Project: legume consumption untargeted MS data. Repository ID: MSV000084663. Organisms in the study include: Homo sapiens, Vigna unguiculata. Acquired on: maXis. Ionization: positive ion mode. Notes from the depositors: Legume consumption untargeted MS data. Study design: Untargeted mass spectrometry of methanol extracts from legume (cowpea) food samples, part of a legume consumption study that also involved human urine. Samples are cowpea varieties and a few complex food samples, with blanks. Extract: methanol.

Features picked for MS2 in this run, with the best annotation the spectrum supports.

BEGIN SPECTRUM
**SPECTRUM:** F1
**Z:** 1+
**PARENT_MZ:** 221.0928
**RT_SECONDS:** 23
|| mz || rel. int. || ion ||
|| 85.030 || 8 || C4H5O2+ (loss of C7H8N2O) ||
|| 104.050 || 4 ||  ||
|| 130.066 || 100 || C9H8N+ (loss of C2H5NO3) ||
|| 131.069 || 7 ||  ||
|| 132.045 || 56 || C8H6NO+ (loss of C3H7NO2) ||
|| 133.050 || 6 ||  ||
|| 157.077 || 30 || C10H9N2+ (loss of CH2O2 + H2O) ||
|| 158.061 || 50 || C10H8NO+ (loss of CH5NO2) ||
|| 159.064 || 4 ||  ||
|| 175.088 || 6 || C10H11N2O+ (loss of CH2O2) ||
END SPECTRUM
Likely formula C11H12N2O3 ([M+H]+, ion C11H13N2O3+). Class: Indoles and derivatives.
Possible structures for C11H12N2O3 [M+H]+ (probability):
- Oxindolylalanine, NC(CC1C(=O)Nc2ccccc21)C(=O)O 0.39
- 2-amino-3-(3-hydroxyindol-3-yl)propanoic acid, NC(CC1(O)C=Nc2ccccc21)C(=O)O 0.05
- 2-(3-amino-2-oxo-3,4-dihydro-1H-quinolin-4-yl)acetic acid, NC1C(=O)Nc2ccccc2C1CC(=O)O 0.04
- NC1CC2(O)C(O)c3ccccc3N2C1=O (in silico) 0.03
- not listed 0.49

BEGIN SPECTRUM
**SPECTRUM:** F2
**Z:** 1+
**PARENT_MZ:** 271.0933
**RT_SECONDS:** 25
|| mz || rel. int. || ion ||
|| 100.077 || 30 || C5H10NO+ (loss of C6H5NO5) ||
|| 107.050 || 5 || C7H7O+ (loss of C4H8N2O5) ||
|| 111.047 || 7 ||  ||
|| 121.104 || 6 ||  ||
|| 122.025 || 100 || C6H4NO2+ (loss of C5H11NO4) ||
|| 123.029 || 13 ||  ||
|| 133.104 || 6 ||  ||
|| 139.051 || 45 || C6H7N2O2+ (loss of C5H8O4) ||
|| 140.035 || 17 || C6H6NO3+ (loss of C5H9NO3) ||
|| 169.134 || 7 ||  ||
END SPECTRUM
Likely formula C11H14N2O6 ([M+H]+, ion C11H15N2O6+).
Possible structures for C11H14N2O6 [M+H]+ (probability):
- NC(=O)c1cccn(C2OC(CO)C(O)C2O)c1=O 0.25
- 1 Beta-ribofuranosylpyridin-4-one 3-carboxamide, NC(=O)c1cn(C2OC(CO)C(O)C2O)ccc1=O 0.07
- not listed 0.68

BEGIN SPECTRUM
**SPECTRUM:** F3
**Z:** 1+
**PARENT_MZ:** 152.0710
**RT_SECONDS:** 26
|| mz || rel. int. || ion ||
|| 82.042 || 23 ||  ||
|| 92.051 || 13 || C6H6N+ (loss of C2H4O2) ||
|| 93.034 || 20 || C6H5O+ (loss of C2H5NO) ||
|| 94.040 || 21 ||  ||
|| 108.045 || 30 || C6H6NO+ (loss of C2H4O) ||
|| 110.036 || 100 ||  ||
|| 110.060 || 49 || C6H8NO+ (loss of C2H2O) ||
|| 135.030 || 12 ||  ||
|| 136.015 || 12 ||  ||
|| 136.039 || 27 || C7H6NO2+ (loss of CH4) ||
END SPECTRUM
Likely formula C8H9NO2 ([M+H]+, ion C8H10NO2+).
Possible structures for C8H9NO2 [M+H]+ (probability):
- Acetaminophen, CC(=O)Nc1ccc(O)cc1 0.25
- not listed 0.75

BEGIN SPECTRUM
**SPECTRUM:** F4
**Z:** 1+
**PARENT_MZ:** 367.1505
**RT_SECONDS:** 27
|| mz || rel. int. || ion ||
|| 144.082 || 48 || C10H10N+ ||
|| 156.082 || 72 || C11H10N+ ||
|| 168.082 || 27 || C12H10N+ (loss of C5H13NO7) ||
|| 170.061 || 57 || C11H8NO+ (loss of C6H15NO6) ||
|| 182.062 || 41 || C12H8NO+ (loss of C5H15NO6) ||
|| 184.077 || 60 || C12H10NO+ (loss of C5H13NO6) ||
|| 188.072 || 31 || C11H10NO2+ (loss of C6H13NO5) ||
|| 202.087 || 45 || C12H12NO2+ (loss of C5H11NO5) ||
|| 212.070 || 25 ||  ||
|| 230.082 || 100 || C13H12NO3+ (loss of C4H11NO4) ||
END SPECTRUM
Formula C17H22N2O7, ion [M+H]+. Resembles 1-beta-D-Glucopyranosyl-L-tryptophan (NC(Cc1cn(C2OC(CO)C(O)C(O)C2O)c2ccccc12)C(=O)O) but not peak for peak; possibly an isomer.

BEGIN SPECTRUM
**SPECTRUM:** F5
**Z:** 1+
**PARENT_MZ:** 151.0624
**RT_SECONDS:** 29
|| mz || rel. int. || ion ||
|| 65.040 || 6 ||  ||
|| 82.042 || 14 ||  ||
|| 92.051 || 6 ||  ||
|| 93.035 || 8 ||  ||
|| 94.039 || 10 || C4H4N3+ (loss of C2H3NO) ||
|| 110.036 || 100 || C4H4N3O+ (loss of C2H3N) ||
|| 110.062 || 25 ||  ||
|| 124.050 || 6 ||  ||
|| 135.033 || 8 ||  ||
|| 151.063 || 72 || C6H7N4O+ (precursor) ||
END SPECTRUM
The ion is C6H7N4O+. Class: Imidazopyrimidines.
